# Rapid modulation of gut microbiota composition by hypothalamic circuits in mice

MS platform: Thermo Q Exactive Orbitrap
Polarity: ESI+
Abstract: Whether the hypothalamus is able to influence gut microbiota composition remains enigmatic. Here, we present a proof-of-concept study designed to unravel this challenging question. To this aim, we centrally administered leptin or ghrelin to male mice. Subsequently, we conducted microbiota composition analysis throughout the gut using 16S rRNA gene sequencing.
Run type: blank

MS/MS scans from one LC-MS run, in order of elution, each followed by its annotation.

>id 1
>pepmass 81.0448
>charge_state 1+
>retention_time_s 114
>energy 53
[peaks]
54.0343: 999 [C3H4N+ loss of HCN],
81.0448: 545 [precursor],
53.9979: 479,
76.0172: 27
$$$$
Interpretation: Ion C4H5N2+, likely [M+H]+ of C4H4N2; structure open. Confidence 0.90.
Structure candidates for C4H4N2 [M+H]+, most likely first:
  Pyrimidine, c1cncnc1, p=0.30
  Pyrazine, c1cnccn1, p=0.17
  Succinonitrile, N#CCCC#N, p=0.09
  Pyridazine, c1ccnnc1, p=0.08
  cyclobut-3-ene-1,2-diimine, N=c1ccc1=N, p=0.06
  not listed, p=0.30

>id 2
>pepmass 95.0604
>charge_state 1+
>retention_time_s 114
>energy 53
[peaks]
54.0343: 999 [C3H4N+ loss of C2H3N],
55.0421: 24
$$$$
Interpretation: Composition C5H7N2+; not identified further. Confidence 1.00.

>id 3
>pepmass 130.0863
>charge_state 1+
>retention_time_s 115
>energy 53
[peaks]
88.0394: 999 [C3H6NO2+ loss of C3H6],
71.0129: 798 [C3H3O2+ loss of C3H9N],
57.0702: 94 [C4H9+ loss of C2H3NO2],
74.0965: 88 [C4H12N+ loss of C2O2],
84.0809: 58 [C5H10N+ loss of CH2O2],
85.0397: 54,
70.0288: 34
$$$$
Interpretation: Ion C6H12NO2+, likely [M+H]+ of C6H11NO2; structure open. Confidence 0.95.
Structure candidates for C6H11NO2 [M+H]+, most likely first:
  CC(C)NC(=O)C=CO (in silico), p=0.09
  3-propoxyprop-2-enamide, CCCOC=CC(N)=O, p=0.03
  3-hydroxy-N-propylprop-2-enamide, CCCNC(=O)C=CO, p=0.03
  not listed, p=0.85

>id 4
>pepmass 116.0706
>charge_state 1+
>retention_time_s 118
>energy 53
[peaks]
70.0653: 999 [C4H8N+ loss of CH2O2],
88.0394: 903 [C3H6NO2+ loss of C2H4],
71.0129: 896 [C3H3O2+ loss of C2H7N],
116.0707: 211 [precursor],
70.0289: 32
$$$$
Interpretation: Ion C5H10NO2+, likely [M+H]+ of C5H9NO2; structure open. Confidence 0.97.

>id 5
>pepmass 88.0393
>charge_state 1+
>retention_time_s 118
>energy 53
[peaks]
71.0129: 999 [C3H3O2+ loss of NH3],
88.0393: 207 [precursor],
70.0652: 155,
58.9385: 25
$$$$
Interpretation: Composition C3H6NO2+; not identified further. Confidence 1.00.

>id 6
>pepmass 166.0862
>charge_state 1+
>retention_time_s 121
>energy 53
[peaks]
120.0809: 999 [C8H10N+ phenylalanine immonium],
148.1118: 408,
103.0543: 311 [C8H7+ loss of CH5NO2],
132.0809: 160,
95.0493: 146 [C6H7O+ loss of C3H5NO],
166.0837: 73,
107.0729: 55
$$$$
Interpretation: C9H11NO2, seen as [M+H]+; assigned to Phenylalanine, NC(Cc1ccccc1)C(=O)O. Confidence 0.90.
Structure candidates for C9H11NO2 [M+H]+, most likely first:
  Phenylalanine, NC(Cc1ccccc1)C(=O)O, p=0.90
  not listed, p=0.10

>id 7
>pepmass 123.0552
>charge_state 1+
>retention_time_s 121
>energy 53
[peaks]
123.0553: 999 [precursor],
95.0606: 204 [C5H7N2+ loss of CO],
80.0495: 178 [C5H6N+ loss of HNCO],
95.0683: 119,
96.0747: 112,
68.0578: 70,
96.0446: 65 [C5H6NO+ loss of HCN],
78.0338: 61 [C5H4N+ loss of CH3NO],
92.0038: 45,
68.0497: 39 [C4H6N+ loss of C2HNO]
$$$$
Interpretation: Ion C6H7N2O+, likely [M+H]+ of C6H6N2O; structure open. Confidence 0.97.
Structure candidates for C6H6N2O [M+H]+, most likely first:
  Nicotinamide, NC(=O)c1cccnc1, p=0.05
  2-amino-4-iminocyclohexa-2,5-dien-1-one, N=C1C=CC(=O)C(N)=C1, p=0.05
  Isonicotinamide, NC(=O)c1ccncc1, p=0.05
  4,5-dihydro-1H-pyrrolo[3,4-b]pyrrol-6-one, O=C1NCc2cc[nH]c21, p=0.03
  not listed, p=0.82

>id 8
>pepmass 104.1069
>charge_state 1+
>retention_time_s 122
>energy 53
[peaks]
58.0655: 999 [C3H8N+ loss of C2H6O],
104.1071: 866 [precursor],
60.0811: 222 [C3H10N+ loss of C2H4O],
92.0004: 38,
86.0603: 23
$$$$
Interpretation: Composition C5H14NO+; not identified further. Confidence 1.00.
